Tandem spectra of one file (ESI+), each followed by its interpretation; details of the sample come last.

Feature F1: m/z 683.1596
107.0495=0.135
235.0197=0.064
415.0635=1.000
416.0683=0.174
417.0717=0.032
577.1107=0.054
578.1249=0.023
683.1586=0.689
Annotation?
No confident match or formula. RT = 208 s

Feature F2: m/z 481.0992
303.0502=0.370 C15H11O7+ (loss of C6H10O6)
304.0546=0.056
319.0452=1.000 C15H11O8+ (loss of C6H10O5)
320.0495=0.172
321.0522=0.032
What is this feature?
Likely formula C21H20O13 ([M+H]+, ion C21H21O13+). Confidence 0.96. RT = 213 s

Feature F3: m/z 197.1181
91.0546=0.274 C7H7+ (loss of C4H10O3)
93.0688=0.128
95.0504=0.073 C6H7O+ (loss of C5H10O2)
105.0709=0.547 C8H9+ (loss of C3H8O3)
107.0859=0.245 C8H11+ (loss of C3H6O3)
109.1032=0.068
119.0605=0.091
119.0852=0.107 C9H11+ (loss of C2H6O3)
131.0840=0.115
133.1013=1.000 C10H13+ (loss of CH2O2 + H2O)
134.1035=0.141
135.1203=0.068
161.0954=0.293
179.1083=0.308
Annotation?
Neutral formula C11H16O3 ([M+H]+); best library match Loliolide, SMILES CC1(C)CC(O)CC2(C)OC(=O)C=C12. RT = 221 s

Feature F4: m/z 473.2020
95.0868=0.658 C7H11+
107.0507=0.207
123.0810=0.683 C8H11O+
127.0406=0.114
135.1178=0.228 C10H15+
149.0966=0.565 C10H13O+
151.1472=0.118
161.1330=0.232 C12H17+
163.1119=0.134 C11H15O+
165.1276=0.220 C11H17O+
179.1444=0.115 C12H19O+
189.1278=0.245 C13H17O+
207.1391=1.000 C13H19O2+
208.1396=0.141
What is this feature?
Likely formula C22H32O11 ([M+H]+, ion C22H33O11+). Confidence 0.91. RT = 222 s

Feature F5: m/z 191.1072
91.0545=0.061 C7H7+ (loss of C5H8O2)
93.0708=0.073 C7H9+ (loss of C5H6O2)
103.0535=0.074
105.0450=0.055
121.0366=0.044
121.0657=1.000 C8H9O+ (loss of C4H6O)
122.0683=0.106
131.0494=0.725 C9H7O+ (loss of C3H8O)
133.0658=0.044 C9H9O+ (loss of C3H6O)
134.0383=0.034
135.0430=0.062
149.0603=0.281 C9H9O2+ (loss of C3H6)
159.0557=0.090
161.0564=0.083
Which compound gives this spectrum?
Composition C12H15O2+; not identified further. Confidence 0.99. RT = 225 s

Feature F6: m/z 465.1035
85.0281=0.024
177.0919=0.025
287.0538=0.043
303.0503=1.000 C15H11O7+ (loss of C6H10O5)
304.0539=0.142
319.0457=0.435 C15H11O8+ (loss of C6H10O4)
320.0480=0.087
Identity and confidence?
Composition C21H21O12+; not identified further. Confidence 1.00. RT = 226 s

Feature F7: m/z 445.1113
107.0503=0.414 C7H7O+
129.0306=0.075 C7H6NaO+
139.0380=0.065 C5H8NaO3+
153.0192=0.049 C7H5O4+
163.0394=0.031
179.1112=0.033
185.0443=0.126 C8H9O5+
197.1189=0.089 C11H17O3+
227.1069=0.030
287.0072=0.040
287.0544=1.000
288.0583=0.051
339.0652=0.031
445.1094=0.112 precursor
Which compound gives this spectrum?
Likely formula C20H22O10 ([M+Na]+, ion C20H22NaO10+). Confidence 0.93. RT = 227 s.
Candidates for C20H22O10 [M+Na]+, with the chance of each: Amburoside A, O=C(OCc1ccc(OC2OC(CO)C(O)C(O)C2O)cc1)c1ccc(O)c(O)c1: 0.45; other: 0.55

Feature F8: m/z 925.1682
287.0551=1.000 C15H11O6+
288.0581=0.140
289.0566=0.026
463.0876=0.891 C21H19O12+
464.0901=0.206
465.0922=0.036
Best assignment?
Composition C42H37O24+; not identified further. Likely class: Flavonoids. Confidence 0.98. RT = 230 s

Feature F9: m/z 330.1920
93.0699=0.237 C7H9+
96.0451=0.115 C5H6NO+
102.0562=0.141 C4H8NO2+
107.0861=0.211 C8H11+
114.0555=0.287 C5H8NO2+
120.0666=0.652 C4H10NO3+
124.0389=0.127 C6H6NO2+
132.0655=0.285 C5H10NO3+ (loss of C11H18O3)
135.1175=1.000 C10H15+ (loss of C6H13NO6)
136.1195=0.144
142.0511=0.258 C6H8NO3+ (loss of C10H20O3)
160.0606=0.767 C6H10NO4+ (loss of C10H18O2)
178.0718=0.190 C6H12NO5+ (loss of C10H16O)
312.1812=0.410 C16H26NO5+ (loss of H2O)
Which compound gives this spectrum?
Composition C16H28NO6+; not identified further. Confidence 0.99. RT = 233 s.
Candidates for C16H27NO6 [M+H]+, with the chance of each: C=CCCCCCCCC(=O)N(C(=O)CO)C(C(=O)O)C(C)O (in silico): 0.13; C=CCCCCCCCC(=O)N(C(=O)CO)C(CCO)C(=O)O (in silico): 0.04; other: 0.83

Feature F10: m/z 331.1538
137.0598=1.000 C8H9O2+ (loss of C11H14O3)
151.0769=0.575
157.0665=0.234
161.0599=0.308 C10H9O2+ (loss of C9H14O3)
189.0916=0.244 C12H13O2+ (loss of C7H10O3)
195.0797=0.347
221.0602=0.228
221.0963=0.323 C16H13O+ (loss of C3H10O4)
225.0921=0.249 C15H13O2+ (loss of C4H10O3)
227.1076=0.349 C15H15O2+ (loss of C4H8O3)
253.0852=0.469
253.1229=0.312 C17H17O2+ (loss of C2H6O3)
255.1021=0.270 C16H15O3+ (loss of C3H8O2)
285.1128=0.377 C17H17O4+ (loss of C2H6O)
Identity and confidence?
Likely formula C19H22O5 ([M+H]+, ion C19H23O5+). Confidence 0.98. RT = 239 s

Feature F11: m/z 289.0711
107.0488=0.307 C7H7O+ (loss of C8H6O5)
121.0288=0.092 C7H5O2+ (loss of C8H8O4)
135.0437=0.067 C8H7O2+ (loss of C7H6O4)
149.0235=0.653 C8H5O3+ (loss of C7H8O3)
150.0286=0.055
153.0193=0.949 C7H5O4+ (loss of C8H8O2)
167.0341=0.078 C8H7O4+ (loss of C7H6O2)
169.0656=0.086 C12H9O+ (loss of C3H4O5)
197.0596=0.090 C13H9O2+ (loss of C2H4O4)
215.0710=1.000 C13H11O3+ (loss of C2H2O3)
216.0744=0.149
225.0560=0.065 C14H9O3+ (loss of CH2O2 + H2O)
243.0640=0.169
271.0599=0.067 C15H11O5+ (loss of H2O)
Best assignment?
Putatively Dihydrokaempferol (C15H12O6, [M+H]+): c1(O)cc(O)cc2c1C(=O)C(O)C(c1ccc(O)cc1)O2 Isomers are not excluded. RT = 245 s

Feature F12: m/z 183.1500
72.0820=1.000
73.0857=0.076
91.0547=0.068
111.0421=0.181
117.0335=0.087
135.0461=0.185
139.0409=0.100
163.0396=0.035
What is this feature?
Unassigned. RT = 246 s

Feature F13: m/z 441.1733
185.0402=0.019
193.1188=0.022
203.0528=0.020
227.0537=0.031 C8H12NaO6+
245.0660=0.075 C10H13O7+ (loss of C9H17NaO3)
271.0424=0.048 C9H12NaO8+ (loss of C10H18O2)
289.0542=0.333 C9H14NaO9+ (loss of C10H16O)
290.0562=0.034
337.1633=0.017
355.1723=0.149 C16H28NaO7+ (loss of C3H2O3)
356.1779=0.020
397.1836=0.506 C18H30NaO8+ (loss of CO2)
398.1887=0.111
441.1738=1.000 precursor
Best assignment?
Likely formula C19H30O10 ([M+Na]+, ion C19H30NaO10+). Confidence 0.97. RT = 249 s.
Candidates for C19H30O10 [M+Na]+, with the chance of each: CC(C)C1=CC(OC2OC(COC(=O)CC(=O)O)C(O)C(O)C2O)C(C)(O)CC1: 0.17; C=CC(C)(O)CCC=C(C)COC1OC(COC(=O)CC(=O)O)C(O)C(O)C1O (in silico): 0.05; other: 0.78

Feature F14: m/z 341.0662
123.0443=0.240 C7H7O2+
133.0287=0.611 C8H5O2+
135.0453=0.224 C8H7O2+
136.0522=0.392 C8H8O2+•
161.0248=0.314 C9H5O3+ (loss of C9H8O4)
162.0312=0.596 C9H6O3+•
163.0394=0.916 C9H7O3+ (loss of C9H6O4)
187.0396=0.260 C11H7O3+ (loss of C7H6O4)
221.0601=0.401 C15H9O2+ (loss of C3H4O5)
225.0552=0.249 C14H9O3+ (loss of C4H4O4)
249.0564=0.401 C16H9O3+ (loss of C2H4O4)
267.0665=0.232 C16H11O4+ (loss of C2H2O3)
295.0605=1.000 C17H11O5+ (loss of CH2O2)
323.0556=0.315 C18H11O6+ (loss of H2O)
Identity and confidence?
Composition C18H13O7+; not identified further. Confidence 0.99. RT = 257 s

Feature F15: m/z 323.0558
133.0289=0.369 C8H5O2+ (loss of C10H6O4)
161.0256=0.232
162.0313=0.567 C9H6O3+•
163.0397=0.600
193.0643=0.092
221.0605=0.309 C15H9O2+ (loss of C3H2O4)
225.0553=0.156 C14H9O3+ (loss of C4H2O3)
239.0727=0.110
249.0548=0.375 C16H9O3+ (loss of C2H2O3)
267.0688=0.122
277.0516=0.184 C17H9O4+ (loss of CH2O2)
295.0603=1.000 C17H11O5+ (loss of CO)
296.0620=0.231
323.0557=0.424 precursor
Best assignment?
Composition C18H11O6+; not identified further. Confidence 0.98. RT = 257 s

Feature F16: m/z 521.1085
135.0452=0.322 C8H7O2+
139.0393=0.839 C7H7O3+
163.0400=0.194 C9H7O3+
181.0507=0.202 C9H9O4+
249.0547=0.160 C16H9O3+
267.0671=0.158 C16H11O4+
271.0609=1.000 C15H11O5+
272.0620=0.136
277.0511=0.268 C17H9O4+
279.0663=0.150 C17H11O4+
295.0606=0.870 C17H11O5+
296.0653=0.180
323.0549=0.450 C18H11O6+ (loss of C9H10O5)
353.1558=0.246
What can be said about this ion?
Likely formula C27H20O11 ([M+H]+, ion C27H21O11+). Confidence 0.95. RT = 259 s

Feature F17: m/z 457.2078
107.0869=0.097
109.1023=0.038
121.1010=0.073 C9H13+
127.0386=0.050 C6H7O3+
133.1018=1.000 C10H13+
134.1044=0.128
135.0808=0.189 C9H11O+
135.1184=0.056
137.0962=0.952 C9H13O+
138.0989=0.104
149.1333=0.238 C11H17+
173.1323=0.102 C13H17+
191.1433=0.653 C13H19O+
192.1474=0.069
What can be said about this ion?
Composition C22H33O10+; not identified further. Confidence 0.98. RT = 260 s

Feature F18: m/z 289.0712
117.0341=0.049 C8H5O+ (loss of C7H8O5)
123.0440=0.030 C7H7O2+ (loss of C8H6O4)
135.0444=0.146 C8H7O2+ (loss of C7H6O4)
145.0288=0.096 C9H5O2+ (loss of C6H8O4)
153.0188=1.000 C7H5O4+ (loss of C8H8O2)
154.0217=0.060
163.0394=0.417 C9H7O3+ (loss of C6H6O3)
164.0427=0.041
179.0346=0.039 C9H7O4+ (loss of C6H6O2)
289.0714=0.096 precursor
Which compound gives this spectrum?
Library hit: Eriodictyol; C15H12O6; [M+H]+; O=C1CC(c2ccc(O)c(O)c2)Oc2cc(O)cc(O)c21. Alternative with the same formula: O=C1c2cc(O)cc(O)c2OCC1c1ccc(O)c(O)c1. RT = 267 s

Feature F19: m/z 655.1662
107.0492=0.036
163.0390=0.031
175.0390=0.071 C10H7O3+
207.0652=0.287 C11H11O4+
208.0699=0.060
287.0553=1.000 C15H11O6+
288.0590=0.192
289.0713=0.419 C15H13O6+
290.0764=0.072
351.1084=0.029
369.1185=0.029
Which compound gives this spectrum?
Composition C32H31O15+; not identified further. Likely class: Flavonoids. Confidence 1.00. RT = 267 s

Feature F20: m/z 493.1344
132.0467=0.056
153.1320=0.063
163.0385=0.090 C9H7O3+
225.0563=0.214 C14H9O3+
226.0592=0.071
243.0638=0.067
244.0984=0.054
249.1085=0.061
295.0620=0.169 C17H11O5+ (loss of C6H14O7)
298.0461=0.062
316.0602=0.088
331.0831=1.000 C17H15O7+ (loss of C6H10O5)
332.0834=0.240
491.2620=0.235
Identity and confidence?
Composition C23H25O12+; not identified further. Confidence 1.00. RT = 267 s

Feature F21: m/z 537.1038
139.0393=0.179 C7H7O3+
163.0411=0.274
165.0183=0.217 C8H5O4+
177.0179=0.143 C9H5O4+
179.0337=0.640 C9H7O4+
181.0502=0.150 C9H9O4+
287.0555=0.133 C15H11O6+
295.0636=0.135
297.0788=0.146
323.0544=0.674 C18H11O6+
339.0516=1.000 C18H11O7+ (loss of C9H10O5)
340.0548=0.175
341.0667=0.273 C18H13O7+ (loss of C9H8O5)
471.3095=0.098
Which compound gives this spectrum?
Likely formula C27H20O12 ([M+H]+, ion C27H21O12+). Confidence 0.95. RT = 274 s.
Candidates for C27H20O12 [M+H]+, with the chance of each: Sagecoumarin, O=C(C=Cc1ccc(Oc2cc3cc(O)c(O)cc3oc2=O)c(O)c1)OC(Cc1ccc(O)c(O)c1)C(=O)O: 0.24; other: 0.76

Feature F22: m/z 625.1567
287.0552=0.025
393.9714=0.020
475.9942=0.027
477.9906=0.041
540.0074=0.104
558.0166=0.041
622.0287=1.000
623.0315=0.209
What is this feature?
Not annotated. RT = 276 s

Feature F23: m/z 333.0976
117.0340=0.041 C8H5O+
137.0596=0.041 C8H9O2+ (loss of C9H8O5)
145.0285=0.227 C9H5O2+ (loss of C8H12O5)
149.0608=0.033 C9H9O2+ (loss of C8H8O5)
168.0056=0.059
177.0554=0.275 C10H9O3+ (loss of C7H8O4)
178.0586=0.027
183.0296=1.000 C8H7O5+ (loss of C9H10O2)
184.0325=0.064
186.0155=0.025
333.0984=0.134 precursor
Identity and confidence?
Level 3: related to the [M+H]+ ion of 2',3-Dihydroxy-4,4',6'-Trimethoxychalcone, COc1cc(O)c(C(=O)C=Cc2ccc(OC)c(O)c2)c(OC)c1, with +O -CH2 (+1.9793 Da). (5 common, 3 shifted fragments) So [M+H]+ of C17H16O7. The formula is firmer than the structure. RT = 277 s

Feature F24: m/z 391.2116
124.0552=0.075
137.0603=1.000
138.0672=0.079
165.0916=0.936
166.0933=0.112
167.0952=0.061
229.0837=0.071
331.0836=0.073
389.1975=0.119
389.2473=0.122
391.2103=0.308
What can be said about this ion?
No confident match or formula. RT = 286 s

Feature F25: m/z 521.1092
123.0439=0.100 C7H7O2+
135.0442=0.573 C8H7O2+
139.0394=0.920 C7H7O3+
161.0243=0.134 C9H5O3+
163.0395=1.000 C9H7O3+
164.0442=0.106
173.0242=0.292
181.0506=0.290 C9H9O4+
187.0382=0.089
249.0560=0.126 C16H9O3+
295.0599=0.753 C17H11O5+
296.0656=0.178
323.0545=0.706 C18H11O6+ (loss of C9H10O5)
324.0640=0.180 C18H12O6+•
What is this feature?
Likely formula C27H20O11 ([M+H]+, ion C27H21O11+). Confidence 0.97. RT = 288 s

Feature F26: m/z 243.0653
105.0338=0.085 C7H5O+ (loss of C7H6O3)
127.0541=0.096 C10H7+ (loss of C4H4O4)
141.0709=0.079 C11H9+ (loss of C3H2O4)
152.0622=0.027
155.0565=0.220
157.0587=0.029
169.0645=0.130 C12H9O+ (loss of C2H2O3)
183.0028=0.050
183.0450=1.000 C12H7O2+ (loss of C2H4O2)
184.0476=0.155
197.0601=0.249 C13H9O2+ (loss of CH2O2)
225.0544=0.523 C14H9O3+ (loss of H2O)
226.0606=0.066
243.0662=0.124 precursor
What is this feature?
Likely formula C14H10O4 ([M+H]+, ion C14H11O4+). Confidence 0.95. RT = 290 s

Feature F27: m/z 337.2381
133.1014=0.462 C10H13+
135.1163=0.471 C10H15+
143.0860=0.577 C11H11+ (loss of C9H22O4)
145.1029=0.561
147.1167=0.624 C11H15+ (loss of C9H18O4)
157.1026=0.457 C12H13+ (loss of C8H20O4)
159.1153=0.628
171.1173=0.481 C13H15+ (loss of C7H18O4)
185.1323=0.882 C14H17+ (loss of C6H16O4)
197.1322=0.706
213.1647=0.430
215.1440=0.415
255.2116=0.575 C19H27+ (loss of CH6O4)
273.2212=1.000 C19H29O+ (loss of CH2O2 + H2O)
What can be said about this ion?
Composition C20H33O4+; not identified further. Confidence 1.00. RT = 295 s

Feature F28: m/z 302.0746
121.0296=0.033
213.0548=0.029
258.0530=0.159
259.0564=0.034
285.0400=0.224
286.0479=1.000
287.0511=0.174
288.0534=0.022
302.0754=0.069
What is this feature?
Unknown. RT = 307 s

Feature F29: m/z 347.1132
136.0158=0.067
145.0286=0.085 C9H5O2+
154.0267=0.057
164.0111=0.052
177.0558=0.120 C10H9O3+ (loss of C8H10O4)
182.0216=0.247 C8H6O5+•
183.0267=0.027
197.0449=1.000 C9H9O5+ (loss of C9H10O2)
198.0484=0.097
200.0322=0.077
347.1132=0.091 precursor
What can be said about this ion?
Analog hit: 2',3-Dihydroxy-4,4',6'-Trimethoxychalcone | COc1cc(O)c(C(=O)C=Cc2ccc(OC)c(O)c2)c(OC)c1 | [M+H]+ | delta +15.9949 | +O. (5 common, 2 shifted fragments) Formula C18H18O7, [M+H]+. Probably an extra oxygen (hydroxylated or oxidized form); the site is not known. The formula is firmer than the structure. RT = 324 s

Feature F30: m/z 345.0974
148.0522=0.073
256.0744=0.073
269.0457=0.066 C15H9O5+ (loss of C3H8O2)
284.0686=0.940 C16H12O5+•
285.0718=0.156
297.0397=0.060 C16H9O6+ (loss of C2H8O)
301.0700=0.052 C16H13O6+ (loss of C2H4O)
312.0634=0.853 C17H12O6+•
313.0669=0.148
315.0501=0.100 C16H11O7+ (loss of C2H6)
329.0662=0.081 C17H13O7+ (loss of CH4)
330.0741=0.679 C17H14O7+•
331.0767=0.121
345.0974=1.000 precursor
What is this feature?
Likely formula C18H16O7 ([M+H]+, ion C18H17O7+). Confidence 1.00. RT = 332 s.
Candidates for C18H16O7 [M+H]+, with the chance of each: Cirsilineol, COc1cc(-c2cc(=O)c3c(O)c(OC)c(OC)cc3o2)ccc1O: 0.50; Eupatorin, COc1ccc(-c2cc(=O)c3c(O)c(OC)c(OC)cc3o2)cc1O: 0.31; other: 0.19

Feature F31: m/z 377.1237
194.0195=0.036
197.0088=0.120 C8H5O6+ (loss of C11H16O2)
212.0319=0.273 C9H8O6+•
215.0185=0.057 C8H7O7+ (loss of C11H14O)
227.0555=1.000 C10H11O6+ (loss of C9H10O2)
228.0598=0.084
230.0426=0.087
342.0751=0.023
Best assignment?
Likely formula C19H20O8 ([M+H]+, ion C19H21O8+). Confidence 0.99. RT = 333 s.
Candidates for C19H20O8 [M+H]+, with the chance of each: COc1cc(C2CC(=O)c3c(O)c(OC)c(OC)c(OC)c3O2)ccc1O (in silico): 0.13; COc1cccc(O)c1C1CC(=O)c2c(O)c(OC)c(OC)c(OC)c2O1: 0.09; COc1ccc(C2CC(=O)c3c(O)c(OC)c(OC)c(OC)c3O2)cc1O: 0.05; COc1ccc(O)c(C2CC(=O)c3c(O)c(OC)c(OC)c(OC)c3O2)c1: 0.05; COc1ccc(O)cc1C1CC(=O)c2c(O)c(OC)c(OC)c(OC)c2O1: 0.03; other: 0.65

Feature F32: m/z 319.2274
119.0852=0.363 C9H11+
145.1026=0.354 C11H13+ (loss of C9H18O3)
147.0818=0.377 C10H11O+ (loss of C10H20O2)
147.1173=0.551 C11H15+ (loss of C9H16O3)
149.0961=1.000 C10H13O+ (loss of C10H18O2)
171.0819=0.405 C12H11O+ (loss of C8H20O2)
185.0970=0.402
185.1337=0.348 C14H17+ (loss of C6H14O3)
213.1285=0.671
227.1443=0.387
241.1588=0.606 C17H21O+ (loss of C3H10O2)
241.1960=0.371 C18H25+ (loss of C2H6O3)
255.2126=0.746 C19H27+ (loss of CH2O2 + H2O)
283.2065=0.708 C20H27O+ (loss of 2 H2O)
What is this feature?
Likely formula C20H30O3 ([M+H]+, ion C20H31O3+). Confidence 0.80. RT = 341 s

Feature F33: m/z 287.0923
91.0552=0.034 C7H7+ benzyl/tropylium
111.0448=0.034 C6H7O2+ (loss of C10H8O3)
119.0501=0.124 C8H7O+ (loss of C8H8O4)
123.0436=0.035 C7H7O2+ (loss of C9H8O3)
147.0445=0.456 C9H7O2+ (loss of C7H8O3)
148.0503=0.032
167.0346=1.000 C8H7O4+ (loss of C8H8O)
168.0394=0.076
287.0926=0.141 precursor
Annotation?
C16H14O5, seen as [M+H]+. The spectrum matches Sakuranetin, COc1cc(O)c2c(c1)OC(c1ccc(O)cc1)CC2=O (MSI level 2). A positional isomer or stereoisomer could give the same spectrum. RT = 342 s

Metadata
Source given for the study: food metagenome
Acquired on: maXis
Study design: Untargeted LC-MS/MS metabolomics of a wide range of fruit, vegetable and other plant foods extracted with ethanol, as part of the Global FoodOmics project. Runs are single food items, with solvent blanks and standard mixes; no treatment comparison is intended.
Preparation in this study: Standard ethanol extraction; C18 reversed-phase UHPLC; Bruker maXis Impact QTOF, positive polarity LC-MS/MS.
Material: dried oregano
Extract: ethanol
Method: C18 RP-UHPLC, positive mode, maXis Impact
Title: GFOP - Food - Plate20 fruit/veg
Accession: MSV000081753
